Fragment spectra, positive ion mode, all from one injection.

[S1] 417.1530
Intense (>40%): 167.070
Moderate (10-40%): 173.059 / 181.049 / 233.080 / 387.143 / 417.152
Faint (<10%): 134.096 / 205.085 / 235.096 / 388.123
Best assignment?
The ion is C22H25O8+. Class: Furanoid lignans. Retention time: 3.7 min.
Peaks: 417.152 = C22H25O8+ precursor; 387.143 = C21H23O7+ loss of CH2O; 235.096 = C13H15O4+ loss of C9H10O4; 233.080 = C13H13O4+ loss of C9H12O4; 205.085 = C12H13O3+; 181.049 = C9H9O4+; 173.059 = C11H9O2+; 167.070 = C9H11O3+
Ranked candidates for C22H26O9 [M+H-H2O]+: 0.34 Ciwujiatone, COc1cc(C(=O)C2COC(c3cc(OC)c(O)c(OC)c3)C2CO)cc(OC)c1O; 0.66 other

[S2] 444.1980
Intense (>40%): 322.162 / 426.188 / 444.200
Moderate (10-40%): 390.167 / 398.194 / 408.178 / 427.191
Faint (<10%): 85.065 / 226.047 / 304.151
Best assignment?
C22H31NNaO7+; most likely C22H31NO7 as [M+Na]+. No structure assigned. Retention time: 3.8 min.
Peaks: 444.200 = C22H31NNaO7+ precursor; 426.188 = C22H29NNaO6+ loss of H2O; 398.194 = C21H29NNaO5+ loss of CH2O2; 322.162 = C15H25NNaO5+ loss of C7H6O2; 304.151 = C15H23NNaO4+ loss of C7H8O3; 226.047 = C11H9NNaO3+; 85.065 = C5H9O+

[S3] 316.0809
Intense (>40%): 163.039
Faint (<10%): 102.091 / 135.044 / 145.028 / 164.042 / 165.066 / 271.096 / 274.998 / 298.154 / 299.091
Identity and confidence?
The ion is C16H14NO6+. Retention time: 3.6 min.
Peaks: 163.039 = C9H7O3+ loss of C7H7NO3; 145.028 = C9H5O2+ loss of C7H9NO4; 135.044 = C8H7O2+ loss of C8H7NO4

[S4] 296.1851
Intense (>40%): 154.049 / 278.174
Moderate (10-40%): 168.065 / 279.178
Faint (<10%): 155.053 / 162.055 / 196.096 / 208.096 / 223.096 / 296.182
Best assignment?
C16H26NO4+; most likely C16H25NO4 as [M+H]+. No structure assigned. Class: Pyridines and derivatives. Retention time: 3.8 min.
Peaks: 296.182 = C16H26NO4+ precursor; 278.174 = C16H24NO3+ loss of H2O; 208.096 = C11H14NO3+ loss of C5H12O; 196.096 = C10H14NO3+ loss of C6H12O; 168.065 = C8H10NO3+ loss of C8H16O; 154.049 = C7H8NO3+ loss of C9H18O

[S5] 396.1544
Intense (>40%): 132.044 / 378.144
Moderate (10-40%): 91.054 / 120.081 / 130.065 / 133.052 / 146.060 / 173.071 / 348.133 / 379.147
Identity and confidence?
C21H22N3O5+; most likely C21H21N3O5 as [M+H]+. No structure assigned. Retention time: 3.6 min.
Peaks: 378.144 = C21H20N3O4+ loss of H2O; 348.133 = C20H18N3O3+ loss of CH4O2; 173.071 = C10H9N2O+; 146.060 = C9H8NO+; 133.052 = C8H7NO+•; 132.044 = C8H6NO+; 130.065 = C9H8N+; 120.081 = C8H10N+; 91.054 = C7H7+

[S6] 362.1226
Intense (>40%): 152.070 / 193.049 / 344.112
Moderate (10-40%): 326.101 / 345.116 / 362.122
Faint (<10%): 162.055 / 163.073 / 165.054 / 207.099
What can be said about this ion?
C18H20NO7+; most likely C18H19NO7 as [M+H]+. No structure assigned. Retention time: 3.9 min.
Peaks: 362.122 = C18H20NO7+ precursor; 344.112 = C18H18NO6+ loss of H2O; 326.101 = C18H16NO5+ loss of 2 H2O; 193.049 = C10H9O4+ loss of C8H11NO3; 165.054 = C9H9O3+ loss of C9H11NO4; 162.055 = C9H8NO2+; 152.070 = C8H10NO2+

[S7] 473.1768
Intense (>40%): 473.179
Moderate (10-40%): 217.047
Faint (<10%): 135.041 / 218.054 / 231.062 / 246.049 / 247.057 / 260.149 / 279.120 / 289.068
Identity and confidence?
C23H30NaO9+; most likely C23H30O9 as [M+Na]+. No structure assigned. Retention time: 3.7 min.
Peaks: 473.179 = C23H30NaO9+ precursor; 289.068 = C13H14NaO6+ loss of C10H16O3; 279.120 = C13H20NaO5+ loss of C10H10O4; 247.057 = C11H12NaO5+; 246.049 = C11H11NaO5+•; 231.062 = C11H12NaO4+; 218.054 = C10H11NaO4+•; 217.047 = C10H10NaO4+; 135.041 = C6H8NaO2+

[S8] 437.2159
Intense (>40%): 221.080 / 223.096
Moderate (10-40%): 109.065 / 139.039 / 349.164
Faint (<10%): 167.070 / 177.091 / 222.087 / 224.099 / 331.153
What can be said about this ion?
C23H33O8+; most likely C23H32O8 as [M+H]+. No structure assigned. Retention time: 3.8 min.
Peaks: 349.164 = C19H25O6+ loss of C4H8O2; 331.153 = C19H23O5+ loss of C4H10O3; 223.096 = C12H15O4+; 221.080 = C12H13O4+; 177.091 = C11H13O2+; 167.070 = C9H11O3+; 139.039 = C7H7O3+; 109.065 = C7H9O+
Ranked candidates for C23H32O8 [M+H]+: 0.38 10,11-dihydroxy-citreoviridin, COc1cc(=O)oc(C=CC=CC(O)C(O)C(C)=CC2(C)OC(C)C(C)(O)C2O)c1C; 0.08 CCC1OC2(C)C(O)C(CC(O)C=CC=Cc3oc(=O)cc(OC)c3C)OC1(C)C2O; 0.54 other

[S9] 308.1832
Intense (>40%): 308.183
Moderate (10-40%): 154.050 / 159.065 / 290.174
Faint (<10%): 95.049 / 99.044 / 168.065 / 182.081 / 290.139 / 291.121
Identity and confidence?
The ion is C15H27NNaO4+. Another ion of the same compound would help confirm this. Retention time: 3.8 min.
Peaks: 308.183 = C15H27NNaO4+ precursor; 182.081 = C9H12NO3+ loss of C6H15NaO; 168.065 = C8H10NO3+ loss of C7H17NaO; 159.065 = C7H11O4+ loss of C8H16NNa; 154.050 = C7H8NO3+ loss of C8H19NaO; 99.044 = C5H7O2+; 95.049 = C6H7O+

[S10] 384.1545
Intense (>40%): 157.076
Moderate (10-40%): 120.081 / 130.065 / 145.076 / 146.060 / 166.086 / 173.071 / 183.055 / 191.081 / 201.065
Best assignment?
Ion formula probably C20H22N3O5+. Retention time: 3.9 min.
Peaks: 201.065 = C11H9N2O2+ loss of C9H13NO3; 191.081 = C10H11N2O2+ loss of C10H11NO3; 183.055 = C11H7N2O+; 173.071 = C10H9N2O+; 166.086 = C9H12NO2+; 157.076 = C10H9N2+; 146.060 = C9H8NO+; 145.076 = C9H9N2+; 130.065 = C9H8N+; 120.081 = C8H10N+

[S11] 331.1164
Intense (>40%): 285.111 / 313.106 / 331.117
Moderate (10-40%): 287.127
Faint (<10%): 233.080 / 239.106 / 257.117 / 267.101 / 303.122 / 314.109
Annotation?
C18H19O6+; most likely C18H18O6 as [M+H]+. No structure assigned. Retention time: 3.9 min.
Peaks: 331.117 = C18H19O6+ precursor; 313.106 = C18H17O5+ loss of H2O; 303.122 = C17H19O5+ loss of CO; 287.127 = C17H19O4+ loss of CO2; 285.111 = C17H17O4+ loss of CH2O2; 267.101 = C17H15O3+ loss of CH2O2 + H2O; 257.117 = C16H17O3+ loss of C2H2O3; 239.106 = C16H15O2+ loss of C2H4O4; 233.080 = C13H13O4+ loss of C5H6O2

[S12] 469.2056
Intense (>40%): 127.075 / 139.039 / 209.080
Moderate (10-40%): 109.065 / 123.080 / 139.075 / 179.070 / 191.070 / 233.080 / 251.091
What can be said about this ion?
The ion is C23H33O10+. Retention time: 3.4 min.
Peaks: 251.091 = C13H15O5+; 233.080 = C13H13O4+; 209.080 = C11H13O4+; 191.070 = C11H11O3+; 179.070 = C10H11O3+; 139.075 = C8H11O2+; 139.039 = C7H7O3+; 127.075 = C7H11O2+; 123.080 = C8H11O+; 109.065 = C7H9O+

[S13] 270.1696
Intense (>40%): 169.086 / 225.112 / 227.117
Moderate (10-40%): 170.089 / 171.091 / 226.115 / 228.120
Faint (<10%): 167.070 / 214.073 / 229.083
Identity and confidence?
C14H24NO4+; most likely C14H20O4 as [M+NH4]+. No structure assigned. Retention time: 3.6 min.
Peaks: 225.112 = C12H17O4+ loss of C2H7N; 169.086 = C9H13O3+ loss of C5H11NO; 167.070 = C9H11O3+ loss of C5H13NO

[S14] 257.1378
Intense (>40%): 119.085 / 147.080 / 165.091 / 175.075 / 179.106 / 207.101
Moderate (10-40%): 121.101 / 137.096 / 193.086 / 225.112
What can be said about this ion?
C13H21O5+; most likely C13H20O5 as [M+H]+. No structure assigned. Retention time: 3.9 min.
Peaks: 225.112 = C12H17O4+ loss of CH4O; 207.101 = C12H15O3+ loss of CH6O2; 193.086 = C11H13O3+ loss of C2H8O2; 179.106 = C11H15O2+ loss of C2H6O3; 175.075 = C11H11O2+ loss of C2H10O3; 165.091 = C10H13O2+ loss of C3H8O3; 147.080 = C10H11O+ loss of C3H10O4; 137.096 = C9H13O+ loss of C4H8O4; 121.101 = C9H13+ loss of C4H8O5; 119.085 = C9H11+ loss of C4H10O5

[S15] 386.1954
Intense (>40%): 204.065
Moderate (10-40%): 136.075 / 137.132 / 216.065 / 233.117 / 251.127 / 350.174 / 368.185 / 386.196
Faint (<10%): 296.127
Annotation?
The ion is C22H28NO5+. Retention time: 3.8 min.
Peaks: 386.196 = C22H28NO5+ precursor; 368.185 = C22H26NO4+ loss of H2O; 350.174 = C22H24NO3+ loss of 2 H2O; 296.127 = C18H18NO3+ loss of C4H10O2; 251.127 = C14H19O4+ loss of C8H9NO; 233.117 = C14H17O3+ loss of C8H11NO2; 216.065 = C12H10NO3+ loss of C10H18O2; 204.065 = C11H10NO3+ loss of C11H18O2; 137.132 = C10H17+; 136.075 = C8H10NO+

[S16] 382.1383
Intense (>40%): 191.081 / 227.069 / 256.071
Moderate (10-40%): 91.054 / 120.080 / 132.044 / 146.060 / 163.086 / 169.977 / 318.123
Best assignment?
C20H20N3O5+; most likely C20H19N3O5 as [M+H]+. No structure assigned. Retention time: 3.5 min.
Peaks: 318.123 = C19H16N3O2+ loss of CH2O2 + H2O; 256.071 = C13H10N3O3+ loss of C7H10O2; 227.069 = C12H9N3O2+•; 191.081 = C10H11N2O2+ loss of C10H9NO3; 163.086 = C9H11N2O+; 146.060 = C9H8NO+; 132.044 = C8H6NO+; 120.080 = C8H10N+; 91.054 = C7H7+

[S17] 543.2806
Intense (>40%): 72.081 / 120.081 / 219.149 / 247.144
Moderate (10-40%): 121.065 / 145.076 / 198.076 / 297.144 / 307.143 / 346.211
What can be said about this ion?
C28H39N4O7+; most likely C28H38N4O7 as [M+H]+. No structure assigned. Class: Carboxylic acids and derivatives. Retention time: 3.9 min.
Peaks: 346.211 = C19H28N3O3+ loss of C9H11NO4; 307.143 = C19H19N2O2+; 297.144 = C14H21N2O5+; 247.144 = C14H19N2O2+; 219.149 = C13H19N2O+; 198.076 = C9H12NO4+; 145.076 = C9H9N2+; 121.065 = C8H9O+; 120.081 = C8H10N+; 72.081 = C4H10N+
Ranked candidates for C28H38N4O7 [M+H]+: 0.11 CC(C)C(NC(=O)C(N)Cc1ccccc1)C(=O)NC(C(=O)NC(Cc1ccc(O)c(O)c1)C(=O)O)C(C)C (in silico); 0.89 other

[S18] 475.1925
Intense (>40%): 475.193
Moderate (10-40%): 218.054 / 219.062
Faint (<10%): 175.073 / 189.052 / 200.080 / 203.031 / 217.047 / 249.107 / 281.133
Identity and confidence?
C23H32NaO9+; most likely C23H32O9 as [M+Na]+. No structure assigned. Retention time: 3.4 min.
Peaks: 475.193 = C23H32NaO9+ precursor; 219.062 = C10H12NaO4+; 218.054 = C10H11NaO4+•; 217.047 = C10H10NaO4+; 203.031 = C9H8NaO4+; 189.052 = C9H10NaO3+; 175.073 = C9H12NaO2+

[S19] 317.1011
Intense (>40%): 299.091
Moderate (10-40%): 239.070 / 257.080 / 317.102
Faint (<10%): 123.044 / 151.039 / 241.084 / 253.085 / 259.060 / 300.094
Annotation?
C17H17O6+; most likely C17H16O6 as [M+H]+. No structure assigned. Retention time: 3.4 min.
Peaks: 317.102 = C17H17O6+ precursor; 299.091 = C17H15O5+ loss of H2O; 259.060 = C14H11O5+ loss of C3H6O; 257.080 = C15H13O4+ loss of C2H4O2; 253.085 = C16H13O3+ loss of CH2O2 + H2O; 239.070 = C15H11O3+ loss of C2H6O3; 151.039 = C8H7O3+ loss of C9H10O3
Ranked candidates for C17H16O6 [M+H]+: 0.13 COc1cc(O)c2c(O)c3c(cc2c1)CC(CC(C)=O)OC3=O; 0.03 CC1(O)CC(=O)c2c(Cc3cc(O)cc(O)c3)cc(O)cc2O1; 0.84 other

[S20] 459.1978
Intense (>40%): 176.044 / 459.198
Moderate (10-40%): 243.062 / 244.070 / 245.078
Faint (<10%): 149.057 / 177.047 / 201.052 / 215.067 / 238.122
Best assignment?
C23H32NaO8+; most likely C23H32O8 as [M+Na]+. No structure assigned. Retention time: 3.8 min.
Peaks: 459.198 = C23H32NaO8+ precursor; 245.078 = C12H14NaO4+; 244.070 = C12H13NaO4+•; 243.062 = C12H12NaO4+; 215.067 = C11H12NaO3+; 201.052 = C10H10NaO3+; 176.044 = C8H9NaO3+•; 149.057 = C7H10NaO2+
Ranked candidates for C23H32O8 [M+Na]+: 0.48 10,11-dihydroxy-citreoviridin, COc1cc(=O)oc(C=CC=CC(O)C(O)C(C)=CC2(C)OC(C)C(C)(O)C2O)c1C; 0.10 CCC1OC2(C)C(O)C(CC(O)C=CC=Cc3oc(=O)cc(OC)c3C)OC1(C)C2O; 0.42 other

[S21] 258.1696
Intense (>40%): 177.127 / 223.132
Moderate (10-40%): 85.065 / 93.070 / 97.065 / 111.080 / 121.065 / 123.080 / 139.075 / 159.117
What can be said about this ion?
C13H24NO4+; most likely C13H20O4 as [M+NH4]+. No structure assigned. Retention time: 3.7 min.
Peaks: 223.132 = C13H19O3+ loss of H2O + NH3; 177.127 = C12H17O+ loss of CH7NO3; 159.117 = C12H15+ loss of CH9NO4; 139.075 = C8H11O2+ loss of C5H13NO2; 123.080 = C8H11O+ loss of C5H13NO3; 121.065 = C8H9O+ loss of C5H15NO3; 111.080 = C7H11O+ loss of C6H13NO3; 97.065 = C6H9O+ loss of C7H15NO3; 93.070 = C7H9+ loss of C6H15NO4; 85.065 = C5H9O+ loss of C8H15NO3

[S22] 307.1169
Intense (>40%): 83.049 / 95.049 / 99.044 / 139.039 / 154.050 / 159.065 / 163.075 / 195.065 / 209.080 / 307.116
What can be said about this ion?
The ion is C16H19O6+. Retention time: 3.7 min.
Peaks: 307.116 = C16H19O6+ precursor; 209.080 = C11H13O4+ loss of C5H6O2; 195.065 = C10H11O4+ loss of C6H8O2; 163.075 = C10H11O2+ loss of C6H8O4; 159.065 = C7H11O4+ loss of C9H8O2; 139.039 = C7H7O3+ loss of C9H12O3; 99.044 = C5H7O2+; 95.049 = C6H7O+; 83.049 = C5H7O+

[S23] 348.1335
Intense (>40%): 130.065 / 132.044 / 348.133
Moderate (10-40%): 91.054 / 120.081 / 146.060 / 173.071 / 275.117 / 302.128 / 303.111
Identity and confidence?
The ion is C20H18N3O3+. Retention time: 3.7 min.
Peaks: 348.133 = C20H18N3O3+ precursor; 303.111 = C19H15N2O2+ loss of CH3NO; 302.128 = C19H16N3O+ loss of CH2O2; 275.117 = C18H15N2O+ loss of C2H3NO2; 173.071 = C10H9N2O+ loss of C10H9NO2; 146.060 = C9H8NO+; 132.044 = C8H6NO+; 130.065 = C9H8N+; 120.081 = C8H10N+; 91.054 = C7H7+

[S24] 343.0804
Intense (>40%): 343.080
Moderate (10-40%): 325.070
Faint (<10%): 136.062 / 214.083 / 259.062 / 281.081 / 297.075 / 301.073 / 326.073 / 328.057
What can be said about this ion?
C18H15O7+; most likely C18H14O7 as [M+H]+. No structure assigned. Retention time: 3.8 min.
Peaks: 343.080 = C18H15O7+ precursor; 328.057 = C17H12O7+•; 325.070 = C18H13O6+ loss of H2O; 297.075 = C17H13O5+ loss of CH2O2; 281.081 = C17H13O4+ loss of CH2O3

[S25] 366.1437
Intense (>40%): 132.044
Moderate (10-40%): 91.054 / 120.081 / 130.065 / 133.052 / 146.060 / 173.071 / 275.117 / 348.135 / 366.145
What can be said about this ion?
C20H20N3O4+; most likely C20H19N3O4 as [M+H]+. No structure assigned. Class: Carboxylic acids and derivatives. Retention time: 3.6 min.
Peaks: 366.145 = C20H20N3O4+ precursor; 348.135 = C20H18N3O3+ loss of H2O; 275.117 = C18H15N2O+ loss of C2H5NO3; 173.071 = C10H9N2O+ loss of C10H11NO3; 146.060 = C9H8NO+; 133.052 = C8H7NO+•; 132.044 = C8H6NO+; 130.065 = C9H8N+; 120.081 = C8H10N+; 91.054 = C7H7+
Ranked candidates for C20H19N3O4 [M+H]+: 0.29 Raistrickindole A, O=C1C(Cc2ccccc2)N=C(O)C2CC3(O)c4ccccc4NC3ON12; 0.09 2R, 3R-dioxeto-Cyclo-(L-Trp-Phe), O=C1NC(CC23OOC2Nc2ccccc23)C(=O)NC1Cc1ccccc1; 0.62 other

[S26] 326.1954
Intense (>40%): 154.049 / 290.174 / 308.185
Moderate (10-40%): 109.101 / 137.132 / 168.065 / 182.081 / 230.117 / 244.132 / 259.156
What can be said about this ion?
The ion is C17H28NO5+. Retention time: 3.9 min.
Peaks: 308.185 = C17H26NO4+ loss of H2O; 290.174 = C17H24NO3+ loss of 2 H2O; 259.156 = C16H21NO2+•; 244.132 = C15H18NO2+ loss of C2H10O3; 230.117 = C14H16NO2+ loss of C3H12O3; 182.081 = C9H12NO3+ loss of C8H16O2; 168.065 = C8H10NO3+ loss of C9H18O2; 154.049 = C7H8NO3+ loss of C10H20O2; 137.132 = C10H17+ loss of C7H11NO5; 109.101 = C8H13+

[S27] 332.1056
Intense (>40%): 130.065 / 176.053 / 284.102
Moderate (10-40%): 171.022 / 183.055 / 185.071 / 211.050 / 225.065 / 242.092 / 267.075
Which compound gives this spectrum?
C16H18N3O3S+; most likely C16H17N3O3S as [M+H]+. No structure assigned. Class: Indoles and derivatives. Retention time: 3.6 min.
Peaks: 284.102 = C15H14N3O3+ loss of CH4S; 267.075 = C15H11N2O3+ loss of CH7NS; 242.092 = C13H12N3O2+ loss of C3H6OS; 225.065 = C13H9N2O2+ loss of C3H9NOS; 211.050 = C12H7N2O2+ loss of C4H11NOS; 185.071 = C11H9N2O+ loss of C5H9NO2S; 183.055 = C11H7N2O+ loss of C5H11NO2S; 176.053 = C10H10NS+ loss of C6H8N2O3; 130.065 = C9H8N+
Ranked candidates for C16H17N3O3S [M+H]+: 0.11 CSC1(Cc2c[nH]c3ccccc23)NC(=O)C(C(C)=O)NC1=O (in silico); 0.05 CSC1(CO)C(=O)NC(=Cc2c[nH]c3ccccc23)C(=O)N1C; 0.84 other

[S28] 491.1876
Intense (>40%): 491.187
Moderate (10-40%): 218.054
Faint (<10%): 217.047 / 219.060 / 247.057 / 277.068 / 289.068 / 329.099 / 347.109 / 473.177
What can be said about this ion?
C23H32NaO10+; most likely C23H32O10 as [M+Na]+. No structure assigned. Retention time: 3.6 min.
Peaks: 491.187 = C23H32NaO10+ precursor; 473.177 = C23H30NaO9+ loss of H2O; 347.109 = C16H20NaO7+ loss of C7H12O3; 329.099 = C16H18NaO6+ loss of C7H14O4; 289.068 = C13H14NaO6+; 277.068 = C12H14NaO6+; 247.057 = C11H12NaO5+; 218.054 = C10H11NaO4+•; 217.047 = C10H10NaO4+
Ranked candidates for C23H32O10 [M+Na]+: 0.11 COc1cc(=O)oc(C=CC(O)C(O)C2OC2C2(C)OC3(C)C(C)OC(C)(C3O)C2O)c1C (in silico); 0.89 other

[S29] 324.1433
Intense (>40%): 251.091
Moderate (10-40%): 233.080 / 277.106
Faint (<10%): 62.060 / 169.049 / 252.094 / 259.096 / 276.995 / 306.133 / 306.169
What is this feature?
Ion formula probably C16H22NO6+. Retention time: 3.7 min.
Peaks: 277.106 = C15H17O5+ loss of CH5NO; 259.096 = C15H15O4+ loss of CH7NO2; 251.091 = C13H15O5+ loss of C3H7NO; 233.080 = C13H13O4+ loss of C3H9NO2; 169.049 = C8H9O4+ loss of C8H13NO2

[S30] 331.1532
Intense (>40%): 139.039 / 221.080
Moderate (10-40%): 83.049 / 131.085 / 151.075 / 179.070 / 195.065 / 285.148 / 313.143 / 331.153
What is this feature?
The ion is C19H23O5+. Retention time: 3.8 min.
Peaks: 331.153 = C19H23O5+ precursor; 313.143 = C19H21O4+ loss of H2O; 285.148 = C18H21O3+ loss of CH2O2; 221.080 = C12H13O4+ loss of C7H10O; 195.065 = C10H11O4+ loss of C9H12O; 179.070 = C10H11O3+ loss of C9H12O2; 151.075 = C9H11O2+ loss of C10H12O3; 139.039 = C7H7O3+ loss of C12H16O2; 131.085 = C10H11+; 83.049 = C5H7O+

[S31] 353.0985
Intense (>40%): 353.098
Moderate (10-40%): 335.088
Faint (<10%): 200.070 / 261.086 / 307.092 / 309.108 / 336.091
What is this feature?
C18H18NaO6+; most likely C18H18O6 as [M+Na]+. No structure assigned. Retention time: 3.9 min.
Peaks: 353.098 = C18H18NaO6+ precursor; 335.088 = C18H16NaO5+ loss of H2O; 309.108 = C17H18NaO4+ loss of CO2

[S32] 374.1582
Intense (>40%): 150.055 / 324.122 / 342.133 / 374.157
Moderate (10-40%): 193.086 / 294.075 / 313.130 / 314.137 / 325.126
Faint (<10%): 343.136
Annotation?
C20H24NO6+; most likely C20H23NO6 as [M+H]+. No structure assigned. Retention time: 3.5 min.
Peaks: 374.157 = C20H24NO6+ precursor; 342.133 = C19H20NO5+ loss of CH4O; 324.122 = C19H18NO4+ loss of CH6O2; 314.137 = C18H20NO4+ loss of C2H4O2; 313.130 = C18H19NO4+•; 294.075 = C17H12NO4+ loss of C3H12O2; 193.086 = C11H13O3+ loss of C9H11NO3; 150.055 = C8H8NO2+

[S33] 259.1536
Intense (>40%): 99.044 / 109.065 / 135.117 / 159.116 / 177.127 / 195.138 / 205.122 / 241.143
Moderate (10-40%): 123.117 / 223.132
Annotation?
C13H23O5+; most likely C13H22O5 as [M+H]+. No structure assigned. Retention time: 3.9 min.
Peaks: 241.143 = C13H21O4+ loss of H2O; 223.132 = C13H19O3+ loss of 2 H2O; 205.122 = C13H17O2+ loss of 3 H2O; 195.138 = C12H19O2+ loss of CH2O2 + H2O; 177.127 = C12H17O+ loss of CH6O4; 159.116 = C12H15+ loss of CH8O5; 135.117 = C10H15+ loss of C3H8O5; 123.117 = C9H15+ loss of C4H8O5; 109.065 = C7H9O+ loss of C6H14O4; 99.044 = C5H7O2+ loss of C8H16O3

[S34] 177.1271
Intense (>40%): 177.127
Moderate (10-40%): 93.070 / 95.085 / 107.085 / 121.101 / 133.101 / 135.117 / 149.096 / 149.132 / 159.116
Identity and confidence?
The ion is C12H17O+. May be an in-source fragment of S33. Retention time: 3.9 min.
Peaks: 177.127 = C12H17O+ precursor; 159.116 = C12H15+ loss of H2O; 149.132 = C11H17+ loss of CO; 149.096 = C10H13O+ loss of C2H4; 135.117 = C10H15+ loss of C2H2O; 133.101 = C10H13+ loss of C2H4O; 121.101 = C9H13+ loss of C3H4O; 107.085 = C8H11+ loss of C4H6O; 95.085 = C7H11+ loss of C5H6O; 93.070 = C7H9+ loss of C5H8O

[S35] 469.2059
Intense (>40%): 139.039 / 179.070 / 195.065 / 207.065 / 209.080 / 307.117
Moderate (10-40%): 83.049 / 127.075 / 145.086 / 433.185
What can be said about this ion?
C23H33O10+; most likely C23H32O10 as [M+H]+. No structure assigned. Retention time: 3.8 min.
Peaks: 433.185 = C23H29O8+ loss of 2 H2O; 307.117 = C16H19O6+ loss of C7H14O4; 209.080 = C11H13O4+; 207.065 = C11H11O4+; 195.065 = C10H11O4+; 179.070 = C10H11O3+; 145.086 = C7H13O3+; 139.039 = C7H7O3+; 127.075 = C7H11O2+; 83.049 = C5H7O+

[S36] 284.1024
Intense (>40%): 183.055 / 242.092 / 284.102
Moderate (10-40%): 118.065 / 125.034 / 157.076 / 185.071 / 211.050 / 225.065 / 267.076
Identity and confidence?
The ion is C15H14N3O3+. Retention time: 3.7 min.
Peaks: 284.102 = C15H14N3O3+ precursor; 267.076 = C15H11N2O3+ loss of NH3; 242.092 = C13H12N3O2+ loss of C2H2O; 225.065 = C13H9N2O2+ loss of C2H5NO; 211.050 = C12H7N2O2+ loss of C3H7NO; 185.071 = C11H9N2O+ loss of C4H5NO2; 183.055 = C11H7N2O+ loss of C4H7NO2; 157.076 = C10H9N2+ loss of C5H5NO3; 125.034 = C5H5N2O2+ loss of C10H9NO; 118.065 = C8H8N+ loss of C7H6N2O3

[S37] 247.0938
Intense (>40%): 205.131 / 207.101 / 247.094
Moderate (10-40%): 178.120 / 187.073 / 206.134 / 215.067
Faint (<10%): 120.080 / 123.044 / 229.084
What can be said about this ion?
C12H16NaO4+; most likely C12H16O4 as [M+Na]+. No structure assigned. Retention time: 3.5 min.
Peaks: 247.094 = C12H16NaO4+ precursor; 215.067 = C11H12NaO3+ loss of CH4O; 207.101 = C12H15O3+ loss of HNaO; 187.073 = C10H12NaO2+ loss of C2H4O2; 123.044 = C7H7O2+ loss of C5H9NaO2

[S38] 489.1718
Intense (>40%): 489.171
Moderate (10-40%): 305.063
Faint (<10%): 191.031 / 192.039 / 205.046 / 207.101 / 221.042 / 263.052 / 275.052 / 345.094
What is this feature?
C23H30NaO10+; most likely C23H30O10 as [M+Na]+. No structure assigned. Retention time: 3.5 min.
Peaks: 489.171 = C23H30NaO10+ precursor; 345.094 = C16H18NaO7+ loss of C7H12O3; 305.063 = C13H14NaO7+ loss of C10H16O3; 275.052 = C12H12NaO6+; 263.052 = C11H12NaO6+; 221.042 = C9H10NaO5+; 207.101 = C12H15O3+; 205.046 = C9H10NaO4+; 192.039 = C8H9NaO4+•; 191.031 = C8H8NaO4+

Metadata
Source given for the study: Alternaria
MS platform: Q Exactive
Sample: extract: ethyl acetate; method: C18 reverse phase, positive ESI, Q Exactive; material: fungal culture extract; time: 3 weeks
Data set: Chemical and Genetic Fungal Diversity
